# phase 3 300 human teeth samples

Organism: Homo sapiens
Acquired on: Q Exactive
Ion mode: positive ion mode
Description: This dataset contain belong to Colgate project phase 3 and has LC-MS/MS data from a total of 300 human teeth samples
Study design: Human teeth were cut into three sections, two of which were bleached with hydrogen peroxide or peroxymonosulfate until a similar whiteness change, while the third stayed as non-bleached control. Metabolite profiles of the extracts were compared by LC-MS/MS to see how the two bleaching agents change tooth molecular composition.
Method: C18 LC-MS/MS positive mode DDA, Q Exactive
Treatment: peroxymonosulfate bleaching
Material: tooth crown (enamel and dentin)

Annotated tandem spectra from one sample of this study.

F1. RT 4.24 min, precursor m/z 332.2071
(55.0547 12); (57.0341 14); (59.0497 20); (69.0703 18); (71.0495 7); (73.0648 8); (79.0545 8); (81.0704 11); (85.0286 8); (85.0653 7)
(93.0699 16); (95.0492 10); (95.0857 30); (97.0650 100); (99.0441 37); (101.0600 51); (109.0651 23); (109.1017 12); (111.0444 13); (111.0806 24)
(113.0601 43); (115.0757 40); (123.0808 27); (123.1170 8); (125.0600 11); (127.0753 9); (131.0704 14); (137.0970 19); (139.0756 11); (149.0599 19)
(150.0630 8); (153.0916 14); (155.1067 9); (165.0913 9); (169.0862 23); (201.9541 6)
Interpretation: Composition C16H30NO6+; not identified further. Confidence 0.97.
Assigned peaks: 169.0862 C9H13O3+ (loss of C7H17NO3); 165.0913 C10H13O2+ (loss of C6H17NO4); 155.1067 C9H15O2+ (loss of C7H15NO4); 153.0916 C9H13O2+ (loss of C7H17NO4); 149.0599 C9H9O2+ (loss of C7H21NO4); 139.0756 C8H11O2+ (loss of C8H19NO4); 137.0970 C9H13O+ (loss of C7H17NO5); 131.0704 C6H11O3+; 127.0753 C7H11O2+; 125.0600 C7H9O2+; 123.1170 C9H15+; 115.0757 C6H11O2+; 113.0601 C6H9O2+; 111.0806 C7H11O+; 111.0444 C6H7O2+; 109.1017 C8H13+; 109.0651 C7H9O+; 101.0600 C5H9O2+; 99.0441 C5H7O2+; 97.0650 C6H9O+; 95.0857 C7H11+; 95.0492 C6H7O+; 93.0699 C7H9+; 85.0653 C5H9O+; 85.0286 C4H5O2+; 81.0704 C6H9+; 79.0545 C6H7+; 73.0648 C4H9O+; 71.0495 C4H7O+; 69.0703 C5H9+; 59.0497 C3H7O+; 57.0341 C3H5O+; 55.0547 C4H7+

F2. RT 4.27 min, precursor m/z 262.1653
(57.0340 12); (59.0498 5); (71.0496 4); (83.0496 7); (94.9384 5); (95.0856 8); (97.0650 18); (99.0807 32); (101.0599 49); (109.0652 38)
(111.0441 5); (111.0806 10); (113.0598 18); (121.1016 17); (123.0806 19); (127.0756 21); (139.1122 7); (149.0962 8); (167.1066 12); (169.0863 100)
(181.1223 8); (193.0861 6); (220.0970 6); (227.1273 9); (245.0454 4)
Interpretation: Ion C12H24NO5+, likely [M+NH4]+ of C12H20O5; structure open. Confidence 0.95.
Assigned peaks: 181.1223 C11H17O2+ (loss of CH7NO3); 169.0863 C9H13O3+ (loss of C3H11NO2); 167.1066 C10H15O2+ (loss of C2H9NO3); 149.0962 C10H13O+ (loss of C2H11NO4); 139.1122 C9H15O+ (loss of C3H9NO4); 127.0756 C7H11O2+ (loss of C5H13NO3); 121.1016 C9H13+ (loss of C3H11NO5); 113.0598 C6H9O2+ (loss of C6H15NO3); 111.0806 C7H11O+ (loss of C5H13NO4); 111.0441 C6H7O2+ (loss of C6H17NO3); 109.0652 C7H9O+ (loss of C5H15NO4); 101.0599 C5H9O2+ (loss of C7H15NO3); 99.0807 C6H11O+ (loss of C6H13NO4); 97.0650 C6H9O+ (loss of C6H15NO4); 95.0856 C7H11+ (loss of C5H13NO5); 83.0496 C5H7O+ (loss of C7H17NO4); 71.0496 C4H7O+ (loss of C8H17NO4); 59.0498 C3H7O+; 57.0340 C3H5O+

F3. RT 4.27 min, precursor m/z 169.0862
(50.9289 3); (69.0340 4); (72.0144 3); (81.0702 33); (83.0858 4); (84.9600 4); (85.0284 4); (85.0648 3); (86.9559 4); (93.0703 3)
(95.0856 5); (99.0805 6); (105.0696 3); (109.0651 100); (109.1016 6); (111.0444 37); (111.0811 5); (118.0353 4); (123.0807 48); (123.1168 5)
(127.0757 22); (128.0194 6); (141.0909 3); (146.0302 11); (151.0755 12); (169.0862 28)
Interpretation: Composition C9H13O3+; not identified further. Confidence 1.00.
Assigned peaks: 169.0862 C9H13O3+ (precursor); 151.0755 C9H11O2+ (loss of H2O); 127.0757 C7H11O2+ (loss of C2H2O); 111.0811 C7H11O+ (loss of C2H2O2); 111.0444 C6H7O2+ (loss of C3H6O); 109.0651 C7H9O+ (loss of C2H4O2); 99.0805 C6H11O+ (loss of C3H2O2); 95.0856 C7H11+ (loss of C2H2O3); 81.0702 C6H9+ (loss of C3H4O3); 69.0340 C4H5O+ (loss of C5H8O2)

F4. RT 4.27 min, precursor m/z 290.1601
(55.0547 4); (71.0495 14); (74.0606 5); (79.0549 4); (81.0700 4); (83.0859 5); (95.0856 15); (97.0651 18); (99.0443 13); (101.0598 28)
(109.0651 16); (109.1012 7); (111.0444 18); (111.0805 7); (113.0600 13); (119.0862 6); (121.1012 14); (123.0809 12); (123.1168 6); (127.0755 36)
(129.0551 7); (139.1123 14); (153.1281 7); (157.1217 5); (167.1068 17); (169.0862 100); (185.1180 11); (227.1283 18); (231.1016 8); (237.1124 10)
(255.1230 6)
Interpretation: Ion C13H24NO6+, likely [M+NH4]+ of C13H20O6; structure open. Confidence 0.92.
Assigned peaks: 255.1230 C13H19O5+ (loss of H2O + NH3); 237.1124 C13H17O4+ (loss of 2 H2O + NH3); 227.1283 C12H19O4+ (loss of CH5NO2); 185.1180 C10H17O3+ (loss of C3H7NO3); 169.0862 C9H13O3+ (loss of C4H11NO3); 167.1068 C10H15O2+ (loss of C3H9NO4); 157.1217 C9H17O2+ (loss of C4H7NO4); 153.1281 C10H17O+ (loss of C3H7NO5); 139.1123 C9H15O+ (loss of C4H9NO5); 129.0551 C6H9O3+ (loss of C7H15NO3); 127.0755 C7H11O2+ (loss of C6H13NO4); 123.1168 C9H15+ (loss of C4H9NO6); 121.1012 C9H13+ (loss of C4H11NO6); 119.0862 C9H11+ (loss of C4H13NO6); 113.0600 C6H9O2+ (loss of C7H15NO4); 111.0805 C7H11O+ (loss of C6H13NO5); 111.0444 C6H7O2+ (loss of C7H17NO4); 109.1012 C8H13+ (loss of C5H11NO6); 109.0651 C7H9O+ (loss of C6H15NO5); 101.0598 C5H9O2+ (loss of C8H15NO4); 99.0443 C5H7O2+ (loss of C8H17NO4); 97.0651 C6H9O+ (loss of C7H15NO5); 95.0856 C7H11+ (loss of C6H13NO6); 83.0859 C6H11+; 81.0700 C6H9+; 79.0549 C6H7+; 71.0495 C4H7O+; 55.0547 C4H7+

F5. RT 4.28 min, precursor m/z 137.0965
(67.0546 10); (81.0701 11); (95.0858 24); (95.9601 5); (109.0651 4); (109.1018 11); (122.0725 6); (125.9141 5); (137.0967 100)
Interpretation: Composition C9H13O+; not identified further. Confidence 1.00.
Assigned peaks: 137.0967 C9H13O+ (precursor); 122.0725 C8H10O+•; 109.1018 C8H13+ (loss of CO); 109.0651 C7H9O+ (loss of C2H4); 95.0858 C7H11+ (loss of C2H2O); 81.0701 C6H9+ (loss of C3H4O); 67.0546 C5H7+ (loss of C4H6O)

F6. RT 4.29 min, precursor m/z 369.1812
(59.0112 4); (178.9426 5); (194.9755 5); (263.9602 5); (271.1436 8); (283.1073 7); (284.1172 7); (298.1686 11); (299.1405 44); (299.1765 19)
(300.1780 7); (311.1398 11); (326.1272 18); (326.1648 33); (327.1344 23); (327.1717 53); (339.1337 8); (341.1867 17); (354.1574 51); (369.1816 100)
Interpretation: Ion C21H25N2O4+, likely [M+H]+ of C21H24N2O4; structure open. Confidence 0.97.
Assigned peaks: 369.1816 C21H25N2O4+ (precursor); 354.1574 C20H22N2O4+•; 341.1867 C20H25N2O3+ (loss of CO); 339.1337 C19H19N2O4+ (loss of C2H6); 327.1717 C19H23N2O3+ (loss of C2H2O); 327.1344 C18H19N2O4+ (loss of C3H6); 326.1272 C18H18N2O4+•; 311.1398 C18H19N2O3+ (loss of C3H6O); 299.1765 C18H23N2O2+ (loss of C3H2O2); 299.1405 C17H19N2O3+ (loss of C4H6O); 298.1686 C18H22N2O2+•

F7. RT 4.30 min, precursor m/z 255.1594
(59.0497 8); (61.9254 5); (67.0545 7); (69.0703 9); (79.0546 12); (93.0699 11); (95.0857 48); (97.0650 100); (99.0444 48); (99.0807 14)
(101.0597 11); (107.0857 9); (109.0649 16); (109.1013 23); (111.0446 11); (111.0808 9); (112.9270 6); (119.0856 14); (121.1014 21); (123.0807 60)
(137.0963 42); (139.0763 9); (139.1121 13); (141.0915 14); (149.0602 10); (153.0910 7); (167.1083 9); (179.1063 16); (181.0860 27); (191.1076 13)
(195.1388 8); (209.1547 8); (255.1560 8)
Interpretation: Composition C14H23O4+; not identified further. Confidence 1.00.
Assigned peaks: 209.1547 C13H21O2+ (loss of CH2O2); 195.1388 C12H19O2+ (loss of C2H4O2); 191.1076 C12H15O2+ (loss of C2H8O2); 181.0860 C10H13O3+ (loss of C4H10O); 179.1063 C11H15O2+ (loss of C3H8O2); 153.0910 C9H13O2+ (loss of C5H10O2); 141.0915 C8H13O2+ (loss of C6H10O2); 139.1121 C9H15O+ (loss of C5H8O3); 139.0763 C8H11O2+ (loss of C6H12O2); 137.0963 C9H13O+ (loss of C5H10O3); 121.1014 C9H13+ (loss of C5H10O4); 119.0856 C9H11+ (loss of C5H12O4); 111.0808 C7H11O+ (loss of C7H12O3); 111.0446 C6H7O2+ (loss of C8H16O2); 109.1013 C8H13+ (loss of C6H10O4); 109.0649 C7H9O+ (loss of C7H14O3); 107.0857 C8H11+ (loss of C6H12O4); 101.0597 C5H9O2+ (loss of C9H14O2); 99.0807 C6H11O+ (loss of C8H12O3); 99.0444 C5H7O2+ (loss of C9H16O2); 97.0650 C6H9O+ (loss of C8H14O3); 95.0857 C7H11+ (loss of C7H12O4); 93.0699 C7H9+ (loss of C7H14O4); 79.0546 C6H7+ (loss of C8H16O4); 69.0703 C5H9+ (loss of C9H14O4); 67.0545 C5H7+ (loss of C9H16O4); 59.0497 C3H7O+ (loss of C11H16O3)

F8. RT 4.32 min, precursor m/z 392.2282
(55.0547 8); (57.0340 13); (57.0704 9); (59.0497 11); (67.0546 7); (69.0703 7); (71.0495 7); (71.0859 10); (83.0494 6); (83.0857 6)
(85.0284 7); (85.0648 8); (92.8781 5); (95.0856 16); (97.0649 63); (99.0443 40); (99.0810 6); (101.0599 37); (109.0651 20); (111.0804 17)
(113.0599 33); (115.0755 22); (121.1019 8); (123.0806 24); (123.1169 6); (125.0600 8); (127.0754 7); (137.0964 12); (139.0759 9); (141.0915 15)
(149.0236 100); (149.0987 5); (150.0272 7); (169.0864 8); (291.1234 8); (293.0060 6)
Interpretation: Ion C18H34NO8+, likely [M+NH4]+ of C18H30O8; structure open. Confidence 0.96.
Assigned peaks: 169.0864 C9H13O3+; 149.0236 C8H5O3+; 141.0915 C8H13O2+; 139.0759 C8H11O2+; 137.0964 C9H13O+; 127.0754 C7H11O2+; 125.0600 C7H9O2+; 123.1169 C9H15+; 121.1019 C9H13+; 115.0755 C6H11O2+; 113.0599 C6H9O2+; 111.0804 C7H11O+; 109.0651 C7H9O+; 101.0599 C5H9O2+; 99.0810 C6H11O+; 99.0443 C5H7O2+; 97.0649 C6H9O+; 95.0856 C7H11+; 85.0648 C5H9O+; 85.0284 C4H5O2+; 83.0857 C6H11+; 83.0494 C5H7O+; 71.0859 C5H11+; 71.0495 C4H7O+; 69.0703 C5H9+; 67.0546 C5H7+; 59.0497 C3H7O+; 57.0704 C4H9+; 57.0340 C3H5O+; 55.0547 C4H7+

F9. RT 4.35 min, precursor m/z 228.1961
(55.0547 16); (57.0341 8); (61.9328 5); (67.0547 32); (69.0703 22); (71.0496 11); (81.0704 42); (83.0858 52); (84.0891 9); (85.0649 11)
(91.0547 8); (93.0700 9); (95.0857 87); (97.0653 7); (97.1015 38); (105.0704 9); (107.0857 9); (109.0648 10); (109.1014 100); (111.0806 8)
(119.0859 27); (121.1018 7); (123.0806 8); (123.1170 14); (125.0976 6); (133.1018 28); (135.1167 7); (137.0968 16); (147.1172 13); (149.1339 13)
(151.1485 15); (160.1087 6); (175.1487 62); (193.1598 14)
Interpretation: Composition C13H26NO2+; not identified further. Class: Fatty Acyls. Confidence 1.00.
Assigned peaks: 193.1598 C13H21O+ (loss of H2O + NH3); 175.1487 C13H19+ (loss of 2 H2O + NH3); 151.1485 C11H19+ (loss of C2H7NO2); 147.1172 C11H15+ (loss of C2H11NO2); 135.1167 C10H15+ (loss of C3H11NO2); 133.1018 C10H13+ (loss of C3H13NO2); 123.1170 C9H15+ (loss of C4H11NO2); 121.1018 C9H13+ (loss of C4H13NO2); 119.0859 C9H11+ (loss of C4H15NO2); 111.0806 C7H11O+ (loss of C6H15NO); 109.1014 C8H13+ (loss of C5H13NO2); 109.0648 C7H9O+ (loss of C6H17NO); 107.0857 C8H11+ (loss of C5H15NO2); 105.0704 C8H9+ (loss of C5H17NO2); 97.1015 C7H13+ (loss of C6H13NO2); 97.0653 C6H9O+ (loss of C7H17NO); 95.0857 C7H11+ (loss of C6H15NO2); 93.0700 C7H9+ (loss of C6H17NO2); 91.0547 C7H7+ (loss of C6H19NO2); 85.0649 C5H9O+ (loss of C8H17NO); 83.0858 C6H11+ (loss of C7H15NO2); 81.0704 C6H9+ (loss of C7H17NO2); 71.0496 C4H7O+ (loss of C9H19NO); 69.0703 C5H9+ (loss of C8H17NO2); 67.0547 C5H7+ (loss of C8H19NO2); 57.0341 C3H5O+ (loss of C10H21NO); 55.0547 C4H7+ (loss of C9H19NO2)

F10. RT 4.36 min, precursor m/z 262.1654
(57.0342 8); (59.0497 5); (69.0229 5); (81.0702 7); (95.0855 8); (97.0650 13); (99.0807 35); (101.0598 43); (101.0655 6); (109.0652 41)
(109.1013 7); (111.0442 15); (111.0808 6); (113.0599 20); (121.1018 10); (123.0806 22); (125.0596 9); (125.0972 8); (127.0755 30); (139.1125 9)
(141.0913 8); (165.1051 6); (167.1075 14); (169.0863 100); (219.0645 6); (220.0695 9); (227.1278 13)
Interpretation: Ion C12H24NO5+, likely [M+NH4]+ of C12H20O5; structure open. Confidence 0.96.
Assigned peaks: 227.1278 C12H19O4+ (loss of H2O + NH3); 169.0863 C9H13O3+ (loss of C3H11NO2); 167.1075 C10H15O2+ (loss of C2H9NO3); 141.0913 C8H13O2+ (loss of C4H11NO3); 139.1125 C9H15O+ (loss of C3H9NO4); 127.0755 C7H11O2+ (loss of C5H13NO3); 125.0972 C8H13O+ (loss of C4H11NO4); 125.0596 C7H9O2+ (loss of C5H15NO3); 121.1018 C9H13+ (loss of C3H11NO5); 113.0599 C6H9O2+ (loss of C6H15NO3); 111.0808 C7H11O+ (loss of C5H13NO4); 111.0442 C6H7O2+ (loss of C6H17NO3); 109.1013 C8H13+ (loss of C4H11NO5); 109.0652 C7H9O+ (loss of C5H15NO4); 101.0598 C5H9O2+ (loss of C7H15NO3); 99.0807 C6H11O+ (loss of C6H13NO4); 97.0650 C6H9O+ (loss of C6H15NO4); 95.0855 C7H11+ (loss of C5H13NO5); 81.0702 C6H9+ (loss of C6H15NO5); 59.0497 C3H7O+; 57.0342 C3H5O+

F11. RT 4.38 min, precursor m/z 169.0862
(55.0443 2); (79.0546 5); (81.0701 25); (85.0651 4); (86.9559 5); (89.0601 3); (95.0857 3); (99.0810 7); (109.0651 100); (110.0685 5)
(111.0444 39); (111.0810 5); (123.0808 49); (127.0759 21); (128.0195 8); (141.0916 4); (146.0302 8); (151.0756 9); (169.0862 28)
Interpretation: Composition C9H13O3+; not identified further. Confidence 1.00.
Assigned peaks: 169.0862 C9H13O3+ (precursor); 151.0756 C9H11O2+ (loss of H2O); 141.0916 C8H13O2+ (loss of CO); 127.0759 C7H11O2+ (loss of C2H2O); 111.0810 C7H11O+ (loss of C2H2O2); 111.0444 C6H7O2+ (loss of C3H6O); 109.0651 C7H9O+ (loss of C2H4O2); 99.0810 C6H11O+ (loss of C3H2O2); 81.0701 C6H9+ (loss of C3H4O3); 79.0546 C6H7+ (loss of C3H6O3)

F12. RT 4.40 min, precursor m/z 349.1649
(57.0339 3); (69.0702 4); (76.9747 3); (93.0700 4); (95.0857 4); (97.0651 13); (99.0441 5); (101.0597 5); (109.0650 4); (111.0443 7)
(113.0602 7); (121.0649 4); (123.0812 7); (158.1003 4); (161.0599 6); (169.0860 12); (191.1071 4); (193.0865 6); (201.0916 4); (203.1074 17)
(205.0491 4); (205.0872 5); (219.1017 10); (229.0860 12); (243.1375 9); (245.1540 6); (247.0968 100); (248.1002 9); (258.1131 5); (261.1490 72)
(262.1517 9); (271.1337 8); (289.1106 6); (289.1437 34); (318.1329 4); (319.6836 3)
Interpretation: Ion C19H25O6+, likely [M+H]+ of C19H24O6; structure open. Confidence 0.97.
Assigned peaks: 289.1437 C17H21O4+ (loss of C2H4O2); 271.1337 C17H19O3+ (loss of C2H6O3); 261.1490 C16H21O3+ (loss of C3H4O3); 247.0968 C14H15O4+ (loss of C5H10O2); 245.1540 C16H21O2+ (loss of C3H4O4); 229.0860 C14H13O3+ (loss of C5H12O3); 219.1017 C13H15O3+ (loss of C6H10O3); 205.0872 C12H13O3+ (loss of C7H12O3); 203.1074 C13H15O2+ (loss of C6H10O4); 201.0916 C13H13O2+ (loss of C6H12O4); 193.0865 C11H13O3+ (loss of C8H12O3); 169.0860 C9H13O3+ (loss of C10H12O3); 161.0599 C10H9O2+ (loss of C9H16O4); 113.0602 C6H9O2+; 111.0443 C6H7O2+; 109.0650 C7H9O+; 101.0597 C5H9O2+; 99.0441 C5H7O2+; 97.0651 C6H9O+; 95.0857 C7H11+; 69.0702 C5H9+

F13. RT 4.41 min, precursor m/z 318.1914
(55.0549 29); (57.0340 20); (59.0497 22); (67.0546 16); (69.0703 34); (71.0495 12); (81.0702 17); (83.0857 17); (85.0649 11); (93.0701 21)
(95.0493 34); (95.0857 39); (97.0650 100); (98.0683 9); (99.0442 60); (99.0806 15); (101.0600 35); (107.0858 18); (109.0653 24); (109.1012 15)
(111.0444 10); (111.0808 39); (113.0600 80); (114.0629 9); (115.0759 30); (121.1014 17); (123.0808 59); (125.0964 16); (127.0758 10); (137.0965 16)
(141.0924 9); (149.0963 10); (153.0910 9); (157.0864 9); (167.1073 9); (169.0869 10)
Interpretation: Composition C15H28NO6+; not identified further. Confidence 0.96.
Assigned peaks: 169.0869 C9H13O3+ (loss of C6H15NO3); 167.1073 C10H15O2+ (loss of C5H13NO4); 157.0864 C8H13O3+ (loss of C7H15NO3); 153.0910 C9H13O2+ (loss of C6H15NO4); 149.0963 C10H13O+ (loss of C5H15NO5); 137.0965 C9H13O+ (loss of C6H15NO5); 127.0758 C7H11O2+ (loss of C8H17NO4); 125.0964 C8H13O+ (loss of C7H15NO5); 121.1014 C9H13+ (loss of C6H15NO6); 115.0759 C6H11O2+; 113.0600 C6H9O2+; 111.0808 C7H11O+; 111.0444 C6H7O2+; 109.1012 C8H13+; 109.0653 C7H9O+; 107.0858 C8H11+; 101.0600 C5H9O2+; 99.0806 C6H11O+; 99.0442 C5H7O2+; 97.0650 C6H9O+; 95.0857 C7H11+; 95.0493 C6H7O+; 93.0701 C7H9+; 85.0649 C5H9O+; 83.0857 C6H11+; 81.0702 C6H9+; 71.0495 C4H7O+; 69.0703 C5H9+; 67.0546 C5H7+; 59.0497 C3H7O+; 57.0340 C3H5O+; 55.0549 C4H7+

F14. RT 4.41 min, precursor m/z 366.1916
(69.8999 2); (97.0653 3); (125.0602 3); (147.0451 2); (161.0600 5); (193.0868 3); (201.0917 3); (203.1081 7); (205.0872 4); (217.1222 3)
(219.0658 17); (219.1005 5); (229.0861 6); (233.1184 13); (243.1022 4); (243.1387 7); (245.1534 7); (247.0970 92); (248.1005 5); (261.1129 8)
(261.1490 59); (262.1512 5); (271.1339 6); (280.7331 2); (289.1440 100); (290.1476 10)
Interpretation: Ion C19H28NO6+, likely [M+NH4]+ of C19H24O6; structure open. Confidence 0.95.
Assigned peaks: 289.1440 C17H21O4+ (loss of C2H7NO2); 271.1339 C17H19O3+ (loss of C2H9NO3); 261.1490 C16H21O3+ (loss of C3H7NO3); 261.1129 C15H17O4+ (loss of C4H11NO2); 247.0970 C14H15O4+ (loss of C5H13NO2); 245.1534 C16H21O2+ (loss of C3H7NO4); 243.1387 C16H19O2+ (loss of C3H9NO4); 233.1184 C14H17O3+ (loss of C5H11NO3); 219.0658 C12H11O4+ (loss of C7H17NO2); 203.1081 C13H15O2+ (loss of C6H13NO4); 161.0600 C10H9O2+

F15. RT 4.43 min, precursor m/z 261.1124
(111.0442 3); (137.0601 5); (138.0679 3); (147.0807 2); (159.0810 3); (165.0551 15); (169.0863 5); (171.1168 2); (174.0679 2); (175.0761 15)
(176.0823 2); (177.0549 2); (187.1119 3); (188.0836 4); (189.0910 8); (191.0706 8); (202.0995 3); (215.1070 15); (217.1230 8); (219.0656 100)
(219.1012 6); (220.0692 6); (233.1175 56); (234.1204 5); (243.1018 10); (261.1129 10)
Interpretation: Composition C15H17O4+; not identified further. Confidence 1.00.
Assigned peaks: 261.1129 C15H17O4+ (precursor); 243.1018 C15H15O3+ (loss of H2O); 233.1175 C14H17O3+ (loss of CO); 219.1012 C13H15O3+ (loss of C2H2O); 219.0656 C12H11O4+ (loss of C3H6); 217.1230 C14H17O2+ (loss of CO2); 215.1070 C14H15O2+ (loss of CH2O2); 191.0706 C11H11O3+ (loss of C4H6O); 189.0910 C12H13O2+ (loss of C3H4O2); 175.0761 C11H11O2+ (loss of C4H6O2); 169.0863 C9H13O3+ (loss of C6H4O); 165.0551 C9H9O3+ (loss of C6H8O); 137.0601 C8H9O2+ (loss of C7H8O2)

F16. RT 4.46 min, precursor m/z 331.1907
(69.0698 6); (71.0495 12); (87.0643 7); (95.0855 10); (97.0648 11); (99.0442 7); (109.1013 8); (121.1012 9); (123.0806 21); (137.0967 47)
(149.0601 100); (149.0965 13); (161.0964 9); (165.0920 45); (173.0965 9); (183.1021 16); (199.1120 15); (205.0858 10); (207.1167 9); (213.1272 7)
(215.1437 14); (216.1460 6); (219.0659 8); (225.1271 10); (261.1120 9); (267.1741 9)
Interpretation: Composition C20H27O4+; not identified further. Confidence 1.00.
Assigned peaks: 267.1741 C19H23O+ (loss of CH2O2 + H2O); 261.1120 C15H17O4+ (loss of C5H10); 225.1271 C16H17O+ (loss of C4H10O3); 219.0659 C12H11O4+ (loss of C8H16); 215.1437 C15H19O+ (loss of C5H8O3); 213.1272 C15H17O+ (loss of C5H10O3); 205.0858 C12H13O3+ (loss of C8H14O); 199.1120 C14H15O+ (loss of C6H12O3); 183.1021 C10H15O3+ (loss of C10H12O); 173.0965 C12H13O+ (loss of C8H14O3); 165.0920 C10H13O2+ (loss of C10H14O2); 161.0964 C11H13O+ (loss of C9H14O3); 149.0965 C10H13O+ (loss of C10H14O3); 149.0601 C9H9O2+ (loss of C11H18O2); 137.0967 C9H13O+ (loss of C11H14O3); 121.1012 C9H13+; 109.1013 C8H13+; 99.0442 C5H7O2+; 97.0648 C6H9O+; 95.0855 C7H11+; 71.0495 C4H7O+; 69.0698 C5H9+

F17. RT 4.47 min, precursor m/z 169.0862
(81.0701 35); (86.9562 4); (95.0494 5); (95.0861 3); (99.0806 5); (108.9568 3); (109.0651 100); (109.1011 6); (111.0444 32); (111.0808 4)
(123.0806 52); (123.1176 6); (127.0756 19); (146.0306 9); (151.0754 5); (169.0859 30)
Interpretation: Composition C9H13O3+; not identified further. Confidence 1.00.
Assigned peaks: 169.0859 C9H13O3+ (precursor); 151.0754 C9H11O2+ (loss of H2O); 127.0756 C7H11O2+ (loss of C2H2O); 111.0444 C6H7O2+ (loss of C3H6O); 109.0651 C7H9O+ (loss of C2H4O2); 99.0806 C6H11O+ (loss of C3H2O2); 95.0494 C6H7O+ (loss of C3H6O2); 81.0701 C6H9+ (loss of C3H4O3)

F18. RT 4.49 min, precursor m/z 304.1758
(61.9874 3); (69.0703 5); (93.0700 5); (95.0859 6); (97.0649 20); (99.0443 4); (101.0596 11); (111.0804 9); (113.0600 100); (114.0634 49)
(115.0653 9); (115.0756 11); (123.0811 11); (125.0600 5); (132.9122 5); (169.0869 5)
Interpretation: Ion C14H26NO6+, likely [M+NH4]+ of C14H22O6; structure open. Confidence 0.92.
Assigned peaks: 169.0869 C9H13O3+ (loss of C5H13NO3); 125.0600 C7H9O2+ (loss of C7H17NO4); 115.0756 C6H11O2+ (loss of C8H15NO4); 113.0600 C6H9O2+ (loss of C8H17NO4); 111.0804 C7H11O+ (loss of C7H15NO5); 101.0596 C5H9O2+; 99.0443 C5H7O2+; 97.0649 C6H9O+; 95.0859 C7H11+; 93.0700 C7H9+; 69.0703 C5H9+
Candidates for C14H22O6 [M+NH4]+, with the chance of each: OC12CC3OCCCC3OC1(O)CC1OCCCC1O2, p=26%; C=C(C)C(=O)OCCOCCOCCOC(=O)C(=C)C, p=3%; something else, p=71%
